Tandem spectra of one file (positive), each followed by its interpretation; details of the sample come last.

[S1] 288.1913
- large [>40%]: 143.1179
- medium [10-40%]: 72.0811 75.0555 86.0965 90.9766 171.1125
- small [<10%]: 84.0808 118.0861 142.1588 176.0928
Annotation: C13H26N3O4+; most likely C13H25N3O4 as [M+H]+. No structure assigned. Confidence 0.96. RT 97 s.
Peak assignments: 72.0811 C4H10N+; 75.0555 C2H7N2O+; 84.0808 C5H10N+; 86.0965 C5H12N+; 118.0861 C5H12NO2+; 142.1588 C9H20N+; 143.1179 C7H15N2O+; 171.1125 C8H15N2O2+
Structure candidates for C13H25N3O4 [M+H]+, most likely first: 23% Gly-Ile-Val, CCC(C)C(NC(=O)CN)C(=O)NC(C(=O)O)C(C)C; 7% Gly-Leu-Val, CC(C)CC(NC(=O)CN)C(=O)NC(C(=O)O)C(C)C; 70% none of these

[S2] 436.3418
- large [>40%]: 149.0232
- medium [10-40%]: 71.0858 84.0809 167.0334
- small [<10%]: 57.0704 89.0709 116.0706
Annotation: C26H46NO4+; most likely C26H42O4 as [M+NH4]+. No structure assigned. Confidence 0.96. RT 98 s.
Peak assignments: 57.0704 C4H9+; 71.0858 C5H11+; 149.0232 C8H5O3+; 167.0334 C8H7O4+

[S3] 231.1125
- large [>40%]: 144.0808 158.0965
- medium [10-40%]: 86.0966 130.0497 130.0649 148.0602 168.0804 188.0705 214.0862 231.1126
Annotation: Tentative: Tetrahydroharman-3-carboxylic acid (C13H14N2O2, [M+H]+), CC1NC(C(=O)O)Cc2c1[nH]c1ccccc21, or a close isomer. RT 103 s.
Peak assignments: 130.0649 C9H8N+; 144.0808 C10H10N+ (C3H5NO2 lost); 158.0965 C11H12N+ (C2H3NO2 lost); 168.0804 C12H10N+ (CH5NO2 lost); 188.0705 C11H10NO2+ (C2H5N lost); 214.0862 C13H12NO2+ (NH3 lost); 231.1126 C13H15N2O2+ precursor

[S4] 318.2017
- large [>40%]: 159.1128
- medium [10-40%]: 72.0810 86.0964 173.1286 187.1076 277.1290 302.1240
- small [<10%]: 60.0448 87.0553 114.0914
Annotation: C14H28N3O5+; most likely C14H27N3O5 as [M+H]+. No structure assigned. Class: Carboxylic acids and derivatives. Confidence 0.98. RT 118 s.
Peak assignments: 60.0448 C2H6NO+; 72.0810 C4H10N+; 86.0964 C5H12N+; 87.0553 C3H7N2O+; 114.0914 C6H12NO+; 159.1128 C7H15N2O2+; 173.1286 C8H17N2O2+; 187.1076 C8H15N2O3+
Structure candidates for C14H27N3O5 [M+H]+, most likely first: 6% Ser-Val-Leu, CC(C)CC(NC(=O)C(NC(=O)C(N)CO)C(C)C)C(=O)O; 6% Ser-Val-Ile, CCC(C)C(NC(=O)C(NC(=O)C(N)CO)C(C)C)C(=O)O; 88% none of these

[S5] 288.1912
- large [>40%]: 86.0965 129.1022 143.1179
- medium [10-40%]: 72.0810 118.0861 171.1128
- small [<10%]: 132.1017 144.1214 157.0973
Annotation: C13H26N3O4+; most likely C13H25N3O4 as [M+H]+. No structure assigned. Confidence 1.00. RT 120 s.
Peak assignments: 72.0810 C4H10N+; 86.0965 C5H12N+; 118.0861 C5H12NO2+; 129.1022 C6H13N2O+; 132.1017 C6H14NO2+; 143.1179 C7H15N2O+; 157.0973 C7H13N2O2+; 171.1128 C8H15N2O2+
Structure candidates for C13H25N3O4 [M+H]+, most likely first: 23% Gly-Ile-Val, CCC(C)C(NC(=O)CN)C(=O)NC(C(=O)O)C(C)C; 7% Gly-Leu-Val, CC(C)CC(NC(=O)CN)C(=O)NC(C(=O)O)C(C)C; 70% none of these

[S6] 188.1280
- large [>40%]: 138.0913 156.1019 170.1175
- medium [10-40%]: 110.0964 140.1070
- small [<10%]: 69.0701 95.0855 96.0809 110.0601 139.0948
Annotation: C9H18NO3+; most likely C9H17NO3 as [M+H]+. No structure assigned. Confidence 0.99. RT 129 s.
Peak assignments: 69.0701 C5H9+; 95.0855 C7H11+ (C2H7NO3 lost); 96.0809 C6H10N+ (C3H8O3 lost); 110.0601 C6H8NO+ (C3H10O2 lost); 110.0964 C7H12N+ (C2H6O3 lost); 138.0913 C8H12NO+ (CH6O2 lost); 140.1070 C8H14NO+ (CH4O2 lost); 156.1019 C8H14NO2+ (CH4O lost); 170.1175 C9H16NO2+ (H2O lost)

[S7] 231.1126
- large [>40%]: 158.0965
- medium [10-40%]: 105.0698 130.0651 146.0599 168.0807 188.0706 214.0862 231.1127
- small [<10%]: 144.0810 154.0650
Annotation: C13H14N2O2, seen as [M+H]+. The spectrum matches Tetrahydroharman-3-carboxylic acid, CC1NC(C(=O)O)Cc2c1[nH]c1ccccc21 (MSI level 2). RT 130 s.
Peak assignments: 130.0651 C9H8N+ indolylmethyl (quinolinium); 144.0810 C10H10N+ (C3H5NO2 lost); 146.0599 C9H8NO+ (C4H7NO lost); 154.0650 C11H8N+ (C2H7NO2 lost); 158.0965 C11H12N+ (C2H3NO2 lost); 168.0807 C12H10N+ (CH5NO2 lost); 188.0706 C11H10NO2+ (C2H5N lost); 214.0862 C13H12NO2+ (NH3 lost); 231.1127 C13H15N2O2+ precursor

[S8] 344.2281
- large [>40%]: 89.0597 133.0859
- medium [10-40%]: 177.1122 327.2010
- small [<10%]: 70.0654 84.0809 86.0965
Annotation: C14H30O8, seen as [M+NH4]+; assigned to heptaethylene glycol, OCCOCCOCCOCCOCCOCCOCCO. Confidence 0.95. RT 133 s.
Peak assignments: 89.0597 C4H9O2+ from *CCOCCO; 133.0859 C6H13O3+ from *CCOCCOCCO; 177.1122 C8H17O4+ from *CCOCCOCCOCCO; 327.2010 C14H31O8+ (NH3 lost)
Structure candidates for C14H30O8 [M+NH4]+, most likely first: 95% heptaethylene glycol, OCCOCCOCCOCCOCCOCCOCCO; 5% none of these

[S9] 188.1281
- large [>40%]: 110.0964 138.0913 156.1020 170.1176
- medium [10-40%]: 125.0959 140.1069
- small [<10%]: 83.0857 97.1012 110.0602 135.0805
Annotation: C9H18NO3+; most likely C9H17NO3 as [M+H]+. No structure assigned. Confidence 0.97. RT 152 s.
Peak assignments: 83.0857 C6H11+; 97.1012 C7H13+ (C2H5NO3 lost); 110.0602 C6H8NO+ (C3H10O2 lost); 110.0964 C7H12N+ (C2H6O3 lost); 125.0959 C8H13O+ (CH5NO2 lost); 135.0805 C9H11O+ (2 H2O + NH3 lost); 138.0913 C8H12NO+ (CH6O2 lost); 140.1069 C8H14NO+ (CH4O2 lost); 156.1020 C8H14NO2+ (CH4O lost); 170.1176 C9H16NO2+ (H2O lost)

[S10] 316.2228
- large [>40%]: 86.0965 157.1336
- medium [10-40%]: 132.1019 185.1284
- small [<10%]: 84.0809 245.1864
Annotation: C15H30N3O4+; most likely C15H29N3O4 as [M+H]+. No structure assigned. Confidence 1.00. RT 162 s.
Peak assignments: 84.0809 C5H10N+; 86.0965 C5H12N+; 132.1019 C6H14NO2+; 157.1336 C8H17N2O+; 185.1284 C9H17N2O2+; 245.1864 C12H25N2O3+ (C3H5NO lost)
Structure candidates for C15H29N3O4 [M+H]+, most likely first: 8% Ala-Ile-Ile, CCC(C)C(NC(=O)C(NC(=O)C(C)N)C(C)CC)C(=O)O; 6% Ala-Ile-Leu, CCC(C)C(NC(=O)C(C)N)C(=O)NC(CC(C)C)C(=O)O; 5% Ala-Leu-Ile, CCC(C)C(NC(=O)C(CC(C)C)NC(=O)C(C)N)C(=O)O; 3% Ala-Leu-Leu, CC(C)CC(NC(=O)C(CC(C)C)NC(=O)C(C)N)C(=O)O; 78% none of these

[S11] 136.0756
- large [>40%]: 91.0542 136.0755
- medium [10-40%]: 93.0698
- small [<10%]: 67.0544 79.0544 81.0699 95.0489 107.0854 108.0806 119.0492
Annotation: Composition C8H10NO+; not identified further. Confidence 1.00. RT 172 s.
Peak assignments: 67.0544 C5H7+ (C3H3NO lost); 79.0544 C6H7+ (C2H3NO lost); 81.0699 C6H9+ (C2HNO lost); 91.0542 C7H7+ (CH3NO lost); 93.0698 C7H9+ (HNCO lost); 95.0489 C6H7O+ (C2H3N lost); 108.0806 C7H10N+ (CO lost); 119.0492 C8H7O+ (NH3 lost); 136.0755 C8H10NO+ precursor

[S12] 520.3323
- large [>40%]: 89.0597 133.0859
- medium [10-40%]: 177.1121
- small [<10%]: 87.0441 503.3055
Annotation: Putatively undecaethylene glycol (C22H46O12, [M+NH4]+): OCCOCCOCCOCCOCCOCCOCCOCCOCCOCCOCCO Isomers are not excluded. RT 174 s.
Peak assignments: 87.0441 C4H7O2+; 89.0597 C4H9O2+ from *CCOCCO; 133.0859 C6H13O3+ from *CCOCCOCCO; 177.1121 C8H17O4+ from *CCOCCOCCOCCO; 503.3055 C22H47O12+ (NH3 lost)

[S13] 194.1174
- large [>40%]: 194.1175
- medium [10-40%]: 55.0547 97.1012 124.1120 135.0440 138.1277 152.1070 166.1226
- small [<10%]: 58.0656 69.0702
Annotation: Composition C11H16NO2+; not identified further. Confidence 0.95. RT 178 s.
Peak assignments: 55.0547 C4H7+; 58.0656 C3H8N+; 69.0702 C5H9+; 97.1012 C7H13+ (C4H3NO2 lost); 124.1120 C8H14N+ (C3H2O2 lost); 135.0440 C8H7O2+ (C3H9N lost); 138.1277 C9H16N+ (C2O2 lost); 152.1070 C9H14NO+ (C2H2O lost); 166.1226 C10H16NO+ (CO lost); 194.1175 C11H16NO2+ precursor

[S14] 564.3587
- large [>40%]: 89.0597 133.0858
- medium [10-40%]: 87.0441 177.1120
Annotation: Putatively dodecaethylene glycol (C24H50O13, [M+NH4]+): OCCOCCOCCOCCOCCOCCOCCOCCOCCOCCOCCOCCO. RT 179 s.
Peak assignments: 87.0441 C4H7O2+; 89.0597 C4H9O2+ from *CCOCCO; 133.0858 C6H13O3+ from *CCOCCOCCO; 177.1120 C8H17O4+ from *CCOCCOCCOCCO

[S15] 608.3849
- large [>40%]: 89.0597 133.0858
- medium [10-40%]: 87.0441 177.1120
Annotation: Level 3: C26H54O14 | [M+NH4]+ | HO-PEG13-OH or isomer | OCCOCCOCCOCCOCCOCCOCCOCCOCCOCCOCCOCCOCCO. RT 184 s.
Peak assignments: 87.0441 C4H7O2+; 89.0597 C4H9O2+; 133.0858 C6H13O3+; 177.1120 C8H17O4+

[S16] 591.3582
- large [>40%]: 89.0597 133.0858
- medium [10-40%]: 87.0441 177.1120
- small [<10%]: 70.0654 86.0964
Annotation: Tentative: HO-PEG13-OH (C26H54O14, [M+H]+), C(CO)OCCOCCOCCOCCOCCOCCOCCOCCOCCOCCOCCOCCO, or a close isomer. RT 184 s.
Peak assignments: 87.0441 C4H7O2+; 89.0597 C4H9O2+; 133.0858 C6H13O3+; 177.1120 C8H17O4+

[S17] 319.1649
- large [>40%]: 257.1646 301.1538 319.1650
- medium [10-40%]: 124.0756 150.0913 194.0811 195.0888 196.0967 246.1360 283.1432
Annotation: C17H23N2O4+; most likely C17H22N2O4 as [M+H]+. No structure assigned. Confidence 0.91. RT 186 s.
Peak assignments: 124.0756 C7H10NO+; 150.0913 C9H12NO+; 194.0811 C10H12NO3+; 195.0888 C10H13NO3+•; 196.0967 C10H14NO3+; 246.1360 C14H18N2O2+•; 257.1646 C16H21N2O+ (CH2O3 lost); 283.1432 C17H19N2O2+ (2 H2O lost); 301.1538 C17H21N2O3+ (H2O lost); 319.1650 C17H23N2O4+ precursor

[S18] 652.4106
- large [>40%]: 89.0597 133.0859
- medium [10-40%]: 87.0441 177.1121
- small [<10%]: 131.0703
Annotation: Level 3: C28H58O15 | [M+NH4]+ | HO-PEG14-OH or isomer | O(CCOCCOCCOCCOCCOCCO)CCOCCOCCOCCOCCOCCOCCOCCO. RT 189 s.
Peak assignments: 87.0441 C4H7O2+; 89.0597 C4H9O2+; 131.0703 C6H11O3+; 133.0859 C6H13O3+; 177.1121 C8H17O4+

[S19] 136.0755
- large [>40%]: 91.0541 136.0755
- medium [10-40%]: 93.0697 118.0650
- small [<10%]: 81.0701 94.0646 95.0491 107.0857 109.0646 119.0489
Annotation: Composition C8H10NO+; not identified further. Confidence 1.00. RT 192 s.
Peak assignments: 81.0701 C6H9+ (C2HNO lost); 91.0541 C7H7+ (CH3NO lost); 93.0697 C7H9+ (HNCO lost); 94.0646 C6H8N+ (C2H2O lost); 95.0491 C6H7O+ (C2H3N lost); 109.0646 C7H9O+ (HCN lost); 118.0650 C8H8N+ (H2O lost); 119.0489 C8H7O+ (NH3 lost); 136.0755 C8H10NO+ precursor

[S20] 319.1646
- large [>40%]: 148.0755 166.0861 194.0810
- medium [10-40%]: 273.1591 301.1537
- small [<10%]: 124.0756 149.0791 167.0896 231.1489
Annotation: C17H23N2O4+; most likely C17H22N2O4 as [M+H]+. No structure assigned. Confidence 0.96. RT 211 s.
Peak assignments: 124.0756 C7H10NO+; 148.0755 C9H10NO+; 166.0861 C9H12NO2+; 194.0810 C10H12NO3+; 231.1489 C14H19N2O+ (C3H4O3 lost); 273.1591 C16H21N2O2+ (CH2O2 lost); 301.1537 C17H21N2O3+ (H2O lost)

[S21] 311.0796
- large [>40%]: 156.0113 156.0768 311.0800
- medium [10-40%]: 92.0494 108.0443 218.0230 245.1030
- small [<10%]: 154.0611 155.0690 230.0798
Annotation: C12H14N4O4S, seen as [M+H]+. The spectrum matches Sulfadimethoxine, COc1cc(NS(=O)(=O)c2ccc(N)cc2)nc(OC)n1 (MSI level 2). Ambiguous: Sulfadoxine (COc1ncnc(NS(=O)(=O)c2ccc(N)cc2)c1OC) fits too. RT 218 s.
Peak assignments: 92.0494 C6H6N+; 108.0443 C6H6NO+; 154.0611 C6H8N3O2+; 156.0113 C6H6NO2S+; 156.0768 C6H10N3O2+; 218.0230 C6H8N3O4S+ (C6H7N lost); 245.1030 C12H13N4O2+ (H2O2S lost); 311.0800 C12H15N4O4S+ precursor

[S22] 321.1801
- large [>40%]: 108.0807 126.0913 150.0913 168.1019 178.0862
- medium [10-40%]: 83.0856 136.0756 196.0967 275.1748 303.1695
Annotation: C17H25N2O4+; most likely C17H24N2O4 as [M+H]+. No structure assigned. Confidence 0.92. RT 221 s.
Peak assignments: 83.0856 C6H11+; 108.0807 C7H10N+; 126.0913 C7H12NO+; 136.0756 C8H10NO+; 150.0913 C9H12NO+; 168.1019 C9H14NO2+; 178.0862 C10H12NO2+; 196.0967 C10H14NO3+; 275.1748 C16H23N2O2+ (CH2O2 lost); 303.1695 C17H23N2O3+ (H2O lost)

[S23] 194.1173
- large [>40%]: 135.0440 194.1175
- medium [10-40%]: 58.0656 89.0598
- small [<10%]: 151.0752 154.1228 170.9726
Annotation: Composition C11H16NO2+; not identified further. Confidence 0.99. RT 256 s.
Peak assignments: 58.0656 C3H8N+; 135.0440 C8H7O2+ (C3H9N lost); 151.0752 C9H11O2+ (C2H5N lost); 194.1175 C11H16NO2+ precursor
Structure candidates for C11H16NO2 [M]+, most likely first: 15% (4-carboxyphenyl)methyl-trimethylazanium, C[N+](C)(C)Cc1ccc(C(=O)O)cc1; 7% C[N+](C)(C)CC(=O)c1ccc(O)cc1 (in silico); 78% none of these

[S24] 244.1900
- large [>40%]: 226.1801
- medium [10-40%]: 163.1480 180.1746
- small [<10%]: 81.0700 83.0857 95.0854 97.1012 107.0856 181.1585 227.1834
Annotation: C13H26NO3+; most likely C13H25NO3 as [M+H]+. No structure assigned. Confidence 0.98. RT 263 s.
Peak assignments: 81.0700 C6H9+; 83.0857 C6H11+; 95.0854 C7H11+; 97.1012 C7H13+; 107.0856 C8H11+; 163.1480 C12H19+ (CH7NO3 lost); 180.1746 C12H22N+ (CH2O2 + H2O lost); 181.1585 C12H21O+ (CH5NO2 lost); 226.1801 C13H24NO2+ (H2O lost)
Structure candidates for C13H25NO3 [M+H]+, most likely first: 21% 13-amino-13-oxotridecanoic acid, NC(=O)CCCCCCCCCCCC(=O)O (in silico); 79% none of these

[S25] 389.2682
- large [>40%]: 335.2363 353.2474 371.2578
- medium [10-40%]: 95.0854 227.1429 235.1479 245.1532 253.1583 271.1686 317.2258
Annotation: Composition C24H37O4+; not identified further. Confidence 1.00. RT 276 s.
Peak assignments: 95.0854 C7H11+; 227.1429 C16H19O+; 245.1532 C16H21O2+; 271.1686 C18H23O2+; 317.2258 C24H29+ (H8O4 lost); 335.2363 C24H31O+ (3 H2O lost); 353.2474 C24H33O2+ (2 H2O lost); 371.2578 C24H35O3+ (H2O lost)

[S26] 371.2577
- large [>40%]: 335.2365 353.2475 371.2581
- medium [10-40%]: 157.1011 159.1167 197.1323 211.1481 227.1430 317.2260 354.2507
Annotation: Composition C24H35O3+; not identified further. Confidence 1.00. RT 277 s.
Peak assignments: 157.1011 C12H13+; 159.1167 C12H15+; 197.1323 C15H17+; 211.1481 C16H19+; 227.1430 C16H19O+; 317.2260 C24H29+ (3 H2O lost); 335.2365 C24H31O+ (2 H2O lost); 353.2475 C24H33O2+ (H2O lost); 371.2581 C24H35O3+ precursor

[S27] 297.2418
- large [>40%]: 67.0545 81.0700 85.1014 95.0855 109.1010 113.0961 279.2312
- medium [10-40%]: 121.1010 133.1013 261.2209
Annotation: Composition C18H33O3+; not identified further. Confidence 1.00. RT 278 s.
Peak assignments: 67.0545 C5H7+; 81.0700 C6H9+; 85.1014 C6H13+; 95.0855 C7H11+; 109.1010 C8H13+; 113.0961 C7H13O+; 121.1010 C9H13+; 133.1013 C10H13+; 261.2209 C18H29O+ (2 H2O lost); 279.2312 C18H31O2+ (H2O lost)

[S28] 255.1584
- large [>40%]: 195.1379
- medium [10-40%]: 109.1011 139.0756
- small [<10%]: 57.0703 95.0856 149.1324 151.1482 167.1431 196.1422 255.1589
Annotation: Composition C14H23O4+; not identified further. Confidence 0.99. RT 285 s.
Peak assignments: 57.0703 C4H9+; 95.0856 C7H11+; 109.1011 C8H13+; 139.0756 C8H11O2+; 149.1324 C11H17+; 151.1482 C11H19+; 167.1431 C11H19O+ (C3H4O3 lost); 195.1379 C12H19O2+ (C2H4O2 lost); 255.1589 C14H23O4+ precursor

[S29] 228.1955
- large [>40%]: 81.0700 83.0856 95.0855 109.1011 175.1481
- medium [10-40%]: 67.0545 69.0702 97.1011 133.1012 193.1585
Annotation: Composition C13H26NO2+; not identified further. Confidence 1.00. RT 286 s.
Peak assignments: 67.0545 C5H7+; 69.0702 C5H9+; 81.0700 C6H9+; 83.0856 C6H11+; 95.0855 C7H11+; 97.1011 C7H13+; 109.1011 C8H13+; 133.1012 C10H13+ (C3H13NO2 lost); 175.1481 C13H19+ (2 H2O + NH3 lost); 193.1585 C13H21O+ (H2O + NH3 lost)

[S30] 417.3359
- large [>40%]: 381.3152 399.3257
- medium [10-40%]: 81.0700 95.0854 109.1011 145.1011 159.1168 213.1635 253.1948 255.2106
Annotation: Composition C27H45O3+; not identified further. Confidence 1.00. RT 304 s.
Peak assignments: 81.0700 C6H9+; 95.0854 C7H11+; 109.1011 C8H13+; 145.1011 C11H13+; 159.1168 C12H15+; 213.1635 C16H21+; 255.2106 C19H27+; 381.3152 C27H41O+ (2 H2O lost); 399.3257 C27H43O2+ (H2O lost)

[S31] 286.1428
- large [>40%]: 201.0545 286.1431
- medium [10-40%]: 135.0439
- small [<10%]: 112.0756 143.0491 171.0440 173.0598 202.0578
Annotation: [M+H]+ of Piperine (C17H19NO3); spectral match. O=C(C=CC=Cc1ccc2c(c1)OCO2)N1CCCCC1. RT 320 s.
Peak assignments: 112.0756 C6H10NO+ from *C(=O)N1CCCCC1; 135.0439 C8H7O2+; 143.0491 C10H7O+; 171.0440 C11H7O2+; 173.0598 C11H9O2+ from *C=CC=Cc1ccc2c(c1)OCO2; 201.0545 C12H9O3+ from *C(=O)C=CC=Cc1ccc2c(c1)OCO2; 286.1431 C17H20NO3+ precursor

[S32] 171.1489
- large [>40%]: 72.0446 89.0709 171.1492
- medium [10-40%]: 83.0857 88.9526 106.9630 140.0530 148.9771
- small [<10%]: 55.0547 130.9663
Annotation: Composition C9H19N2O+; not identified further. Confidence 0.96. RT 328 s.
Peak assignments: 55.0547 C4H7+; 72.0446 C3H6NO+ (C6H13N lost); 83.0857 C6H11+ (C3H8N2O lost); 89.0709 C3H9N2O+ (C6H10 lost); 171.1492 C9H19N2O+ precursor
Structure candidates for C9H18N2O [M+H]+, most likely first: 37% 3-Cyclohexyl-1,1-dimethylurea, CN(C)C(=O)NC1CCCCC1; 63% none of these

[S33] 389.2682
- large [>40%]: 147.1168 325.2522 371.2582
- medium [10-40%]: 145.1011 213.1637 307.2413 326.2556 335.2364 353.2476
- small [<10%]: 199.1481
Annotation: Composition C24H37O4+; not identified further. Class: Steroids and steroid derivatives. Confidence 1.00. RT 330 s.
Peak assignments: 145.1011 C11H13+; 147.1168 C11H15+; 199.1481 C15H19+; 213.1637 C16H21+; 307.2413 C23H31+ (CH6O4 lost); 325.2522 C23H33O+ (CH2O2 + H2O lost); 335.2364 C24H31O+ (3 H2O lost); 353.2476 C24H33O2+ (2 H2O lost); 371.2582 C24H35O3+ (H2O lost)

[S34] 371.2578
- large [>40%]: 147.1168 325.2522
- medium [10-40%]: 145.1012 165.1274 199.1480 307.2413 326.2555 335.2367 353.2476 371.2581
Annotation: Composition C24H35O3+; not identified further. Confidence 1.00. RT 330 s.
Peak assignments: 145.1012 C11H13+; 147.1168 C11H15+; 165.1274 C11H17O+; 199.1480 C15H19+; 307.2413 C23H31+ (CH2O2 + H2O lost); 325.2522 C23H33O+ (CH2O2 lost); 335.2367 C24H31O+ (2 H2O lost); 353.2476 C24H33O2+ (H2O lost); 371.2581 C24H35O3+ precursor

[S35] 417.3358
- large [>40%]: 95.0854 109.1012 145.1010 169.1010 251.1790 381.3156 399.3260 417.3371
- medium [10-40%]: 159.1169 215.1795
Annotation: Composition C27H45O3+; not identified further. Confidence 1.00. RT 337 s.
Peak assignments: 95.0854 C7H11+; 109.1012 C8H13+; 145.1010 C11H13+; 159.1169 C12H15+; 169.1010 C13H13+; 215.1795 C16H23+; 381.3156 C27H41O+ (2 H2O lost); 399.3260 C27H43O2+ (H2O lost); 417.3371 C27H45O3+ precursor

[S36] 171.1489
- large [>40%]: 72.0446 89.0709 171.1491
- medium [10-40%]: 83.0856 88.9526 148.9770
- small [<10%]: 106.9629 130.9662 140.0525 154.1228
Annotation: Composition C9H19N2O+; not identified further. Confidence 0.96. RT 349 s.
Peak assignments: 72.0446 C3H6NO+ (C6H13N lost); 83.0856 C6H11+ (C3H8N2O lost); 89.0709 C3H9N2O+ (C6H10 lost); 154.1228 C9H16NO+ (NH3 lost); 171.1491 C9H19N2O+ precursor
Structure candidates for C9H18N2O [M+H]+, most likely first: 37% 3-Cyclohexyl-1,1-dimethylurea, CN(C)C(=O)NC1CCCCC1; 63% none of these

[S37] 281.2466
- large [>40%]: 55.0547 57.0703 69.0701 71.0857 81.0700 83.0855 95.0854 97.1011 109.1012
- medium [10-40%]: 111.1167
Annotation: Composition C18H33O2+; not identified further. Class: Fatty Acyls. Confidence 1.00. RT 356 s.
Peak assignments: 55.0547 C4H7+; 57.0703 C4H9+; 69.0701 C5H9+; 71.0857 C5H11+; 81.0700 C6H9+; 83.0855 C6H11+; 95.0854 C7H11+; 97.1011 C7H13+; 109.1012 C8H13+; 111.1167 C8H15+

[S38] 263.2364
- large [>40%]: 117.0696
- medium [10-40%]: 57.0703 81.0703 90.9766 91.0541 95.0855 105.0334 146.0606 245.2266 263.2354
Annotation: Composition C18H31O+; not identified further. Confidence 1.00. RT 357 s.
Peak assignments: 57.0703 C4H9+; 81.0703 C6H9+; 91.0541 C7H7+; 95.0855 C7H11+; 117.0696 C9H9+; 245.2266 C18H29+ (H2O lost); 263.2354 C18H31O+ precursor
Structure candidates for C18H30O [M+H]+, most likely first: 6% 2,4,6-Tri-tert-butylphenol, CC(C)(C)c1cc(C(C)(C)C)c(O)c(C(C)(C)C)c1; 4% 1-phenyldodecan-3-ol, CCCCCCCCCC(O)CCc1ccccc1; 90% none of these

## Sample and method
Organism: Homo sapiens
Instrument: Q Exactive
Method: C18 RP UHPLC positive, Q Exactive
Treatment: stored dry (no buffer)
Material: stool
Dataset: Neurogerm Core buffer-stored samples.
